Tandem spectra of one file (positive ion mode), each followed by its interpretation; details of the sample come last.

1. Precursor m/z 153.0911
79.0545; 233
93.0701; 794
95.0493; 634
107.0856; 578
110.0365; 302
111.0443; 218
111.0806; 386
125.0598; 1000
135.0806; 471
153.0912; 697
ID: Composition C9H13O2+; not identified further. Estimated probability 1.00. Elutes at 95 s.
Peaks: 153.0912 = C9H13O2+ (precursor); 135.0806 = C9H11O+ (loss of H2O); 125.0598 = C7H9O2+ (loss of C2H4); 111.0806 = C7H11O+ (loss of C2H2O); 111.0443 = C6H7O2+ (loss of C3H6); 110.0365 = C6H6O2+•; 107.0856 = C8H11+ (loss of CH2O2); 95.0493 = C6H7O+ (loss of C3H6O); 93.0701 = C7H9+ (loss of C2H4O2); 79.0545 = C6H7+ (loss of C3H6O2)

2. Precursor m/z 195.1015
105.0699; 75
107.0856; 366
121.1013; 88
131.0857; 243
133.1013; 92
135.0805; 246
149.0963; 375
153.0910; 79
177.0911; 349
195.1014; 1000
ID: C11H15O3+; most likely C11H14O3 as [M+H]+. No structure assigned. Estimated probability 0.86. Elutes at 61 s.
Peaks: 195.1014 = C11H15O3+ (precursor); 177.0911 = C11H13O2+ (loss of H2O); 153.0910 = C9H13O2+ (loss of C2H2O); 149.0963 = C10H13O+ (loss of CH2O2); 135.0805 = C9H11O+ (loss of C2H4O2); 133.1013 = C10H13+ (loss of CH2O3); 131.0857 = C10H11+ (loss of CH2O2 + H2O); 121.1013 = C9H13+ (loss of C2H2O3); 107.0856 = C8H11+ (loss of C3H4O3); 105.0699 = C8H9+ (loss of C3H6O3)
Possible structures for C11H14O3 [M+H]+ (probability): Galiellalactone, CC1C=C2C(=O)OC3CCC(C1)C23O, p=0.18; Dehydrololiolide, (R)-, CC1(C)CC(=O)CC2(C)OC(=O)C=C12, p=0.06; 4a,5-dimethyl-4,5,6,7-tetrahydroisochromene-1,3-dione, CC1CCC=C2C(=O)OC(=O)CC21C, p=0.04; 8-methyl-2-oxatricyclo[6.3.0.01,5]undecane-3,9-dione, CC12CCC3CC(=O)OC31CCC2=O, p=0.03; something else, p=0.69

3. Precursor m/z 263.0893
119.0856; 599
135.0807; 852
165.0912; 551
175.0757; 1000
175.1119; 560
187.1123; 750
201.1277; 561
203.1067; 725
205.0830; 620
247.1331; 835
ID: Composition C12H16NaO5+; not identified further. Another ion of the same compound would help confirm this. Estimated probability 0.96. Elutes at 92 s.
Peaks: 205.0830 = C10H14NaO3+ (loss of C2H2O2); 175.0757 = C11H11O2+ (loss of CH5NaO3); 165.0912 = C10H13O2+ (loss of C2H3NaO3); 135.0807 = C9H11O+ (loss of C3H5NaO4); 119.0856 = C9H11+ (loss of C3H5NaO5)

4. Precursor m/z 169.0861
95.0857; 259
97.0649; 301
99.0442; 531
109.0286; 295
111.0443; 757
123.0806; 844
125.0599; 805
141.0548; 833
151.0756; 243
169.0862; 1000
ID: Composition C9H13O3+; not identified further. Estimated probability 1.00. Elutes at 109 s.
Peaks: 169.0862 = C9H13O3+ (precursor); 151.0756 = C9H11O2+ (loss of H2O); 141.0548 = C7H9O3+ (loss of C2H4); 125.0599 = C7H9O2+ (loss of C2H4O); 123.0806 = C8H11O+ (loss of CH2O2); 111.0443 = C6H7O2+ (loss of C3H6O); 109.0286 = C6H5O2+ (loss of C3H8O); 99.0442 = C5H7O2+ (loss of C4H6O); 97.0649 = C6H9O+ (loss of C3H4O2); 95.0857 = C7H11+ (loss of C2H2O3)

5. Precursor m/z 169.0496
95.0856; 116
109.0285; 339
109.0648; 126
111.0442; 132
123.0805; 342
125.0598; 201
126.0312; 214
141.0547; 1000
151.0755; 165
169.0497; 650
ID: C8H9O4+; most likely C8H8O4 as [M+H]+. No structure assigned. Estimated probability 0.96. Elutes at 71 s.
Peaks: 169.0497 = C8H9O4+ (precursor); 141.0547 = C7H9O3+ (loss of CO); 126.0312 = C6H6O3+•; 125.0598 = C7H9O2+ (loss of CO2); 111.0442 = C6H7O2+ (loss of C2H2O2); 109.0285 = C6H5O2+ (loss of C2H4O2)
Possible structures for C8H8O4 [M+H]+ (probability): 2,6-Dimethoxyquinone, COC1=CC(=O)C=C(OC)C1=O, p=0.18; 2,5-Dimethoxy-1,4-benzoquinone, COC1=CC(=O)C(OC)=CC1=O, p=0.14; 4,5-dimethoxycyclohexa-3,5-diene-1,2-dione, COC1=CC(=O)C(=O)C=C1OC, p=0.05; 3,5-dimethoxycyclohexa-3,5-diene-1,2-dione, COC1=CC(=O)C(=O)C(OC)=C1, p=0.04; something else, p=0.59

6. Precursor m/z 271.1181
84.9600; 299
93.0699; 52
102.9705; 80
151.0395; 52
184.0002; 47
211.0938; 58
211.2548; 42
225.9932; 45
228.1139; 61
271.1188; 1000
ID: No confident match or formula. Elutes at 91 s.

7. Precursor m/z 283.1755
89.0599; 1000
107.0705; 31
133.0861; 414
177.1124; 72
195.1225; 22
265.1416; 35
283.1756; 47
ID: [M+H]+ of Hexaethylene glycol (C12H26O7); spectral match. OCCOCCOCCOCCOCCOCCO. Compound class: Organic oxygen compounds > Organooxygen compounds. Elutes at 77 s.
Peaks: 283.1756 = C12H27O7+ (precursor); 195.1225 = C8H19O5+ (loss of C4H8O2); 177.1124 = C8H17O4+ (loss of C4H10O3); 133.0861 = C6H13O3+ (loss of C6H14O4); 89.0599 = C4H9O2+ (loss of C8H18O5)

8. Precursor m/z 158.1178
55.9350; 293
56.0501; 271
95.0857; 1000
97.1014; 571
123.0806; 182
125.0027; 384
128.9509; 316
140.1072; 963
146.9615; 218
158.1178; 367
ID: Composition C8H16NO2+; not identified further. Estimated probability 0.99. Elutes at 97 s.
Peaks: 158.1178 = C8H16NO2+ (precursor); 140.1072 = C8H14NO+ (loss of H2O); 123.0806 = C8H11O+ (loss of H2O + NH3); 97.1014 = C7H13+ (loss of CH3NO2); 95.0857 = C7H11+ (loss of CH5NO2); 56.0501 = C3H6N+ (loss of C5H10O2)

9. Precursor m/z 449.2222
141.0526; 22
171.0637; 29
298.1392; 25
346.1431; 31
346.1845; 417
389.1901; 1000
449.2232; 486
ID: No confident match or formula. Elutes at 105 s.

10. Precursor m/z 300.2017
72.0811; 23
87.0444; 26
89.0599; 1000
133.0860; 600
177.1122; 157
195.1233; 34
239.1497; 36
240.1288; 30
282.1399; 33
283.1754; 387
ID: Best structure, with high confidence: Hexaethylene glycol, OCCOCCOCCOCCOCCOCCO (C12H26O7, [M+NH4]+). Class: Organooxygen compounds. Estimated probability 0.94. Elutes at 75 s.
Peaks: 283.1754 = C12H27O7+ (loss of NH3); 133.0860 = C6H13O3+ (loss of C6H17NO4); 89.0599 = C4H9O2+
Possible structures for C12H26O7 [M+NH4]+ (probability): Hexaethylene glycol, OCCOCCOCCOCCOCCOCCO, p=0.94; something else, p=0.06

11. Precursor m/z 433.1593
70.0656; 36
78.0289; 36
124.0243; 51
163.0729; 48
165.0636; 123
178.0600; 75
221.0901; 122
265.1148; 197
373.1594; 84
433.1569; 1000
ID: Unassigned. Elutes at 119 s.

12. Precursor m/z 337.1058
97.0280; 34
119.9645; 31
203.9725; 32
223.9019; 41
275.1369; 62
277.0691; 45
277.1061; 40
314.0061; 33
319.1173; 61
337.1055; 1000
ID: Not annotated. Elutes at 120 s.

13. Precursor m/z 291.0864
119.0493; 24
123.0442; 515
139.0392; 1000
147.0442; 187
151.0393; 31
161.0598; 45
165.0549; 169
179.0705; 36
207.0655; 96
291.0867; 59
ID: Neutral formula C15H14O6 ([M+H]+); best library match epicatechin, SMILES Oc1cc(O)c2c(c1)OC(c1ccc(O)c(O)c1)C(O)C2. Alternative with the same formula: 3`,4,4`,5,7-Pentahydroxyflavan (Oc1cc(O)c2c(c1)OC(c1ccc(O)c(O)c1)CC2O). Class: Phenylpropanoids and polyketides / Flavonoids. Elutes at 77 s.
Peaks: 291.0867 = C15H15O6+ (precursor); 207.0655 = C11H11O4+ (loss of C4H4O2); 179.0705 = C10H11O3+ (loss of C5H4O3); 165.0549 = C9H9O3+ (loss of C6H6O3); 161.0598 = C10H9O2+ (loss of C5H6O4); 151.0393 = C8H7O3+ (loss of C7H8O3); 147.0442 = C9H7O2+ (loss of C6H8O4); 139.0392 = C7H7O3+ (loss of C8H8O3); 123.0442 = C7H7O2+ (loss of C8H8O4); 119.0493 = C8H7O+ (loss of C7H8O5)

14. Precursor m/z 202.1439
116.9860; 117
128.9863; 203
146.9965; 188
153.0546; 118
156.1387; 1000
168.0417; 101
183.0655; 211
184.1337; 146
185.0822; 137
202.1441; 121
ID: C10H20NO3+; most likely C10H19NO3 as [M+H]+. No structure assigned. Estimated probability 0.95. Elutes at 97 s.
Peaks: 202.1441 = C10H20NO3+ (precursor); 184.1337 = C10H18NO2+ (loss of H2O); 156.1387 = C9H18NO+ (loss of CH2O2)

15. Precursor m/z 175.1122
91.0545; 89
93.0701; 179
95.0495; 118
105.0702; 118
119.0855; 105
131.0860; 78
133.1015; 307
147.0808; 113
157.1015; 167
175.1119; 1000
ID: Composition C12H15O+; not identified further. Estimated probability 1.00. Elutes at 116 s.
Peaks: 175.1119 = C12H15O+ (precursor); 157.1015 = C12H13+ (loss of H2O); 147.0808 = C10H11O+ (loss of C2H4); 133.1015 = C10H13+ (loss of C2H2O); 131.0860 = C10H11+ (loss of C2H4O); 119.0855 = C9H11+ (loss of C3H4O); 105.0702 = C8H9+ (loss of C4H6O); 95.0495 = C6H7O+ (loss of C6H8); 93.0701 = C7H9+ (loss of C5H6O); 91.0545 = C7H7+ (loss of C5H8O)

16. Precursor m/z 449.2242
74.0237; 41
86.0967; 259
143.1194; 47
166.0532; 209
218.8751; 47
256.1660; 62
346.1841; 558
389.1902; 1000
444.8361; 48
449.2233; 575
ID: No annotation. Elutes at 90 s.

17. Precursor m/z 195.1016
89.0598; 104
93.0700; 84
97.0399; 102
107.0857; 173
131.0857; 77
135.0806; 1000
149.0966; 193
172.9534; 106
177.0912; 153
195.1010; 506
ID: Composition C11H15O3+; not identified further. Estimated probability 1.00. Elutes at 86 s.
Peaks: 195.1010 = C11H15O3+ (precursor); 177.0912 = C11H13O2+ (loss of H2O); 149.0966 = C10H13O+ (loss of CH2O2); 135.0806 = C9H11O+ (loss of C2H4O2); 131.0857 = C10H11+ (loss of CH2O2 + H2O); 107.0857 = C8H11+ (loss of C3H4O3); 93.0700 = C7H9+ (loss of C4H6O3)

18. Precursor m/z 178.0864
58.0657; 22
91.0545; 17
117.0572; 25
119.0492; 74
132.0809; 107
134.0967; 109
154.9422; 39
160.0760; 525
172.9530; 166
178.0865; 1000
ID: Composition C10H12NO2+; not identified further. Estimated probability 0.99. Elutes at 92 s.
Peaks: 178.0865 = C10H12NO2+ (precursor); 160.0760 = C10H10NO+ (loss of H2O); 134.0967 = C9H12N+ (loss of CO2); 132.0809 = C9H10N+ (loss of CH2O2); 119.0492 = C8H7O+ (loss of C2H5NO); 58.0657 = C3H8N+ (loss of C7H4O2)

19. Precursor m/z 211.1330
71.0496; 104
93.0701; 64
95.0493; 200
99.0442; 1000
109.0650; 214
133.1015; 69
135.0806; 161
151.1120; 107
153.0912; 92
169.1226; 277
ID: Composition C12H19O3+; not identified further. Estimated probability 1.00. Elutes at 118 s.
Peaks: 169.1226 = C10H17O2+ (loss of C2H2O); 153.0912 = C9H13O2+ (loss of C3H6O); 151.1120 = C10H15O+ (loss of C2H4O2); 135.0806 = C9H11O+ (loss of C3H8O2); 133.1015 = C10H13+ (loss of C2H6O3); 109.0650 = C7H9O+ (loss of C5H10O2); 99.0442 = C5H7O2+ (loss of C7H12O); 95.0493 = C6H7O+ (loss of C6H12O2); 93.0701 = C7H9+ (loss of C5H10O3); 71.0496 = C4H7O+ (loss of C8H12O2)

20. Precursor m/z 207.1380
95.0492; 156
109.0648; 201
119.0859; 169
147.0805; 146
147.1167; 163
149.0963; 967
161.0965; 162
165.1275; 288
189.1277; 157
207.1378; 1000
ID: C13H19O2+; most likely C13H18O2 as [M+H]+. No structure assigned. Estimated probability 0.78. Elutes at 71 s.
Peaks: 207.1378 = C13H19O2+ (precursor); 189.1277 = C13H17O+ (loss of H2O); 165.1275 = C11H17O+ (loss of C2H2O); 161.0965 = C11H13O+ (loss of C2H6O); 149.0963 = C10H13O+ (loss of C3H6O); 147.1167 = C11H15+ (loss of C2H4O2); 147.0805 = C10H11O+ (loss of C3H8O); 119.0859 = C9H11+ (loss of C4H8O2); 109.0648 = C7H9O+ (loss of C6H10O); 95.0492 = C6H7O+ (loss of C7H12O)
Possible structures for C13H18O2 [M+H]+ (probability): 4-Oxo-b-ionone, CC(=O)C=CC1=C(C)C(=O)CCC1(C)C, p=0.07; CC1=CCC2(O1)C(C)=CC(=O)CC2(C)C, p=0.06; 3,5,5-trimethyl-4-[(E)-3-oxobut-1-enyl]cyclohex-3-en-1-one, CC(=O)C=CC1=C(C)CC(=O)CC1(C)C, p=0.05; something else, p=0.82

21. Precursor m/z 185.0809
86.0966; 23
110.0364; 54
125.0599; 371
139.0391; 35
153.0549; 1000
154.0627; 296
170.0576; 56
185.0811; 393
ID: Neutral formula C9H12O4 ([M+H]+); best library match 3,4,5-Trimethoxyphenol, SMILES COc1cc(O)cc(OC)c1OC. (Benzenoids > Phenols). Elutes at 93 s.
Peaks: 185.0811 = C9H13O4+ (precursor); 154.0627 = C8H10O3+•; 153.0549 = C8H9O3+ (loss of CH4O); 139.0391 = C7H7O3+ (loss of C2H6O); 125.0599 = C7H9O2+ (loss of C2H4O2)

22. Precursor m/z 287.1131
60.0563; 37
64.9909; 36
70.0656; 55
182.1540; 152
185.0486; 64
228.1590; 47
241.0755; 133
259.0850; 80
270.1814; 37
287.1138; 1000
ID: Unassigned. Elutes at 62 s.

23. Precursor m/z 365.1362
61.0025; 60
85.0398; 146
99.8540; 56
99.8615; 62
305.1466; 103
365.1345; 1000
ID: No annotation. Elutes at 69 s.

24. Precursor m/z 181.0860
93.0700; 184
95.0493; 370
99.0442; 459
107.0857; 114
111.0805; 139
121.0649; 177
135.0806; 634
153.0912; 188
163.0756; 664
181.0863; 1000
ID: Composition C10H13O3+; not identified further. Estimated probability 1.00. Elutes at 100 s.
Peaks: 181.0863 = C10H13O3+ (precursor); 163.0756 = C10H11O2+ (loss of H2O); 153.0912 = C9H13O2+ (loss of CO); 135.0806 = C9H11O+ (loss of CH2O2); 121.0649 = C8H9O+ (loss of C2H4O2); 111.0805 = C7H11O+ (loss of C3H2O2); 107.0857 = C8H11+ (loss of C2H2O3); 99.0442 = C5H7O2+ (loss of C5H6O); 95.0493 = C6H7O+ (loss of C4H6O2); 93.0700 = C7H9+ (loss of C3H4O3)

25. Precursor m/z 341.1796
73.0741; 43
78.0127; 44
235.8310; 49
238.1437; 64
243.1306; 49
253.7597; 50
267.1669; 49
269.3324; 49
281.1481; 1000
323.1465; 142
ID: No annotation. Elutes at 108 s.

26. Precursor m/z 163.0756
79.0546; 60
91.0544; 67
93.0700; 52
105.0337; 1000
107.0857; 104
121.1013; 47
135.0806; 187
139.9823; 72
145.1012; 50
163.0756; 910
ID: Composition C10H11O2+; not identified further. Estimated probability 1.00. Elutes at 114 s.
Peaks: 163.0756 = C10H11O2+ (precursor); 135.0806 = C9H11O+ (loss of CO); 107.0857 = C8H11+ (loss of C2O2); 105.0337 = C7H5O+ (loss of C3H6O); 93.0700 = C7H9+ (loss of C3H2O2); 91.0544 = C7H7+ (loss of C3H4O2); 79.0546 = C6H7+ (loss of C4H4O2)

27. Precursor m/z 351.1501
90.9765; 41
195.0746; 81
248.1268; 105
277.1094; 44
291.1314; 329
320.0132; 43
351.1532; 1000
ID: No annotation. Elutes at 108 s.

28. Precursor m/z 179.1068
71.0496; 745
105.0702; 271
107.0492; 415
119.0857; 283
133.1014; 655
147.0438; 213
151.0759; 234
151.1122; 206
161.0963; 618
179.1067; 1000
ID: C11H15O2+; most likely C11H14O2 as [M+H]+. No structure assigned. Estimated probability 0.74. Elutes at 85 s.
Peaks: 179.1067 = C11H15O2+ (precursor); 161.0963 = C11H13O+ (loss of H2O); 151.1122 = C10H15O+ (loss of CO); 151.0759 = C9H11O2+ (loss of C2H4); 133.1014 = C10H13+ (loss of CH2O2); 119.0857 = C9H11+ (loss of C2H4O2); 107.0492 = C7H7O+ (loss of C4H8O); 105.0702 = C8H9+ (loss of C3H6O2); 71.0496 = C4H7O+ (loss of C7H8O)
Possible structures (probability): Loliolide, CC1(C)CC(O)CC2(C)OC(=O)C=C12 as [M+H-H2O]+, p=0.19; 4a,7-dimethyl-6,8a-dihydro-5H-chromen-2-one, CC1=CC2OC(=O)C=CC2(C)CC1 as [M+H]+, p=0.04; something else, p=0.77

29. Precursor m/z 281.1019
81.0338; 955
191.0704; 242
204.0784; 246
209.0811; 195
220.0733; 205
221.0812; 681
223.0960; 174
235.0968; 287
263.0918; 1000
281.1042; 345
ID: Composition C14H17O6+; not identified further. Estimated probability 0.99. Elutes at 119 s.
Peaks: 281.1042 = C14H17O6+ (precursor); 263.0918 = C14H15O5+ (loss of H2O); 235.0968 = C13H15O4+ (loss of CH2O2); 223.0960 = C12H15O4+ (loss of C2H2O2); 221.0812 = C12H13O4+ (loss of C2H4O2); 220.0733 = C12H12O4+•; 209.0811 = C11H13O4+ (loss of C3H4O2); 204.0784 = C12H12O3+•; 191.0704 = C11H11O3+ (loss of C3H6O3); 81.0338 = C5H5O+

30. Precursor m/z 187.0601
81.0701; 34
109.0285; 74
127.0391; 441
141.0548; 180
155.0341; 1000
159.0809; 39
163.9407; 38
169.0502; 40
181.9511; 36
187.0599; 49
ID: C8H11O5+; most likely C8H10O5 as [M+H]+. No structure assigned. Estimated probability 0.96. Elutes at 83 s.
Peaks: 187.0599 = C8H11O5+ (precursor); 155.0341 = C7H7O4+ (loss of CH4O); 141.0548 = C7H9O3+ (loss of CH2O2); 127.0391 = C6H7O3+ (loss of C2H4O2); 109.0285 = C6H5O2+ (loss of C2H6O3)
Possible structures for C8H10O5 [M+H]+ (probability): 5,6-dimethoxybenzene-1,2,4-triol, COc1c(O)cc(O)c(O)c1OC, p=0.08; 3,6-dimethoxybenzene-1,2,4-triol, COc1cc(O)c(OC)c(O)c1O (in silico), p=0.07; 2,4-dimethoxybenzene-1,3,5-triol, COc1c(O)cc(O)c(OC)c1O, p=0.04; 4R-Talactone B, COC(=O)CC1=C(O)C(=O)OC1C, p=0.04; something else, p=0.77

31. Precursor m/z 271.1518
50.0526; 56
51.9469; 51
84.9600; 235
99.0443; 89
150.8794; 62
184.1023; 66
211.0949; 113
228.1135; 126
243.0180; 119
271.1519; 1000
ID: Not annotated. Elutes at 97 s.

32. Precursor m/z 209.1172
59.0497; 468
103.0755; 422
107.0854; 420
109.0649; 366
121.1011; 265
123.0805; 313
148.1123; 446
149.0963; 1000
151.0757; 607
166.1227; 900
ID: C12H17O3+; most likely C12H16O3 as [M+H]+. No structure assigned. Estimated probability 0.92. Elutes at 67 s.
Peaks: 151.0757 = C9H11O2+ (loss of C3H6O); 149.0963 = C10H13O+ (loss of C2H4O2); 123.0805 = C8H11O+ (loss of C4H6O2); 121.1011 = C9H13+ (loss of C3H4O3); 109.0649 = C7H9O+ (loss of C5H8O2); 107.0854 = C8H11+ (loss of C4H6O3); 103.0755 = C5H11O2+ (loss of C7H6O); 59.0497 = C3H7O+ (loss of C9H10O2)

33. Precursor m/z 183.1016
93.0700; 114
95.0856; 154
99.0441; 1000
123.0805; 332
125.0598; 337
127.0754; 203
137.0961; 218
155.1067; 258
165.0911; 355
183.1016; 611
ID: C10H15O3+; most likely C10H14O3 as [M+H]+. No structure assigned. Estimated probability 0.82. Elutes at 69 s.
Peaks: 183.1016 = C10H15O3+ (precursor); 165.0911 = C10H13O2+ (loss of H2O); 155.1067 = C9H15O2+ (loss of CO); 137.0961 = C9H13O+ (loss of CH2O2); 127.0754 = C7H11O2+ (loss of C3H4O); 125.0598 = C7H9O2+ (loss of C3H6O); 123.0805 = C8H11O+ (loss of C2H4O2); 99.0441 = C5H7O2+ (loss of C5H8O); 95.0856 = C7H11+ (loss of C3H4O3); 93.0700 = C7H9+ (loss of C3H6O3)

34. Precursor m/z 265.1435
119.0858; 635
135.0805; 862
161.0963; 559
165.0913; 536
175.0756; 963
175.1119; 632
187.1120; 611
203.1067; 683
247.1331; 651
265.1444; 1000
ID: Composition C15H21O4+; not identified further. Estimated probability 1.00. Elutes at 79 s.
Peaks: 265.1444 = C15H21O4+ (precursor); 247.1331 = C15H19O3+ (loss of H2O); 203.1067 = C13H15O2+ (loss of C2H6O2); 187.1120 = C13H15O+ (loss of C2H6O3); 175.1119 = C12H15O+ (loss of C3H6O3); 175.0756 = C11H11O2+ (loss of C4H10O2); 165.0913 = C10H13O2+ (loss of C5H8O2); 161.0963 = C11H13O+ (loss of C4H8O3); 135.0805 = C9H11O+ (loss of C6H10O3); 119.0858 = C9H11+ (loss of C6H10O4)

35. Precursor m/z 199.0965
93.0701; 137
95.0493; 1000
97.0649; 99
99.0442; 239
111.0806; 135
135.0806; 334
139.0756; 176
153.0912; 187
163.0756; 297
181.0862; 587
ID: Composition C10H15O4+; not identified further. Estimated probability 1.00. Elutes at 101 s.
Peaks: 181.0862 = C10H13O3+ (loss of H2O); 163.0756 = C10H11O2+ (loss of 2 H2O); 153.0912 = C9H13O2+ (loss of CH2O2); 139.0756 = C8H11O2+ (loss of C2H4O2); 135.0806 = C9H11O+ (loss of CH2O2 + H2O); 111.0806 = C7H11O+ (loss of C3H4O3); 99.0442 = C5H7O2+ (loss of C5H8O2); 97.0649 = C6H9O+ (loss of C4H6O3); 95.0493 = C6H7O+ (loss of C4H8O3); 93.0701 = C7H9+ (loss of C3H6O4)

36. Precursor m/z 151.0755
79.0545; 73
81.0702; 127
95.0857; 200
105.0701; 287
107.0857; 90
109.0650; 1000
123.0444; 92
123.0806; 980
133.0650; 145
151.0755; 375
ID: Composition C9H11O2+; not identified further. Estimated probability 1.00. Elutes at 78 s.
Peaks: 151.0755 = C9H11O2+ (precursor); 133.0650 = C9H9O+ (loss of H2O); 123.0806 = C8H11O+ (loss of CO); 123.0444 = C7H7O2+ (loss of C2H4); 109.0650 = C7H9O+ (loss of C2H2O); 107.0857 = C8H11+ (loss of CO2); 105.0701 = C8H9+ (loss of CH2O2); 95.0857 = C7H11+ (loss of C2O2); 81.0702 = C6H9+ (loss of C3H2O2); 79.0545 = C6H7+ (loss of C3H4O2)

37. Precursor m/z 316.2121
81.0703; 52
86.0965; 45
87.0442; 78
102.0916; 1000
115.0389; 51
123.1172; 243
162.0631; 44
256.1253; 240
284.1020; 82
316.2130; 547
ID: C16H30NO5+; most likely C16H29NO5 as [M+H]+. No structure assigned. Class: Fatty Acyls. Estimated probability 0.93. Elutes at 115 s.
Peaks: 316.2130 = C16H30NO5+ (precursor); 123.1172 = C9H15+ (loss of C7H15NO5); 115.0389 = C5H7O3+; 102.0916 = C5H12NO+; 87.0442 = C4H7O2+; 86.0965 = C5H12N+; 81.0703 = C6H9+
Possible structures for C16H29NO5 [M+H]+ (probability): COC(=O)CCC(=O)OCCN1C(C)(C)CC(O)CC1(C)C, p=0.10; CC1(C)CC(OC(=O)CCCC(=O)O)CC(C)(C)N1CCO (in silico), p=0.04; COC(=O)CCC(=O)OC1CC(C)(C)N(CCO)C(C)(C)C1 (in silico), p=0.04; something else, p=0.82

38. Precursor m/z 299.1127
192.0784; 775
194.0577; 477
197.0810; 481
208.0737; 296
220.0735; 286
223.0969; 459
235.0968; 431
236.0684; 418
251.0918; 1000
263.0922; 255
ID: Composition C14H19O7+; not identified further. Estimated probability 0.99. Elutes at 120 s.
Peaks: 263.0922 = C14H15O5+ (loss of 2 H2O); 251.0918 = C13H15O5+ (loss of CH4O2); 236.0684 = C12H12O5+•; 235.0968 = C13H15O4+ (loss of CH2O2 + H2O); 223.0969 = C12H15O4+ (loss of C2H4O3); 220.0735 = C12H12O4+•; 208.0737 = C11H12O4+•; 197.0810 = C10H13O4+ (loss of C4H6O3); 194.0577 = C10H10O4+•; 192.0784 = C11H12O3+•

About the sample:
Sample origin: Homo sapiens
Instrument: Q Exactive
Preparation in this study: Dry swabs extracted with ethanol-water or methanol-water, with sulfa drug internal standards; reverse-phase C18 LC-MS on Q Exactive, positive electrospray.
Material: saliva swab
Extract: methanol-water (4:1)
Clinical group: Staphylococcus aureus device infection
Method: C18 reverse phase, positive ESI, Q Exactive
Time: day 22
Treatment: bacteriophage therapy with antibiotics
Dataset: Bacteriophage
Tags: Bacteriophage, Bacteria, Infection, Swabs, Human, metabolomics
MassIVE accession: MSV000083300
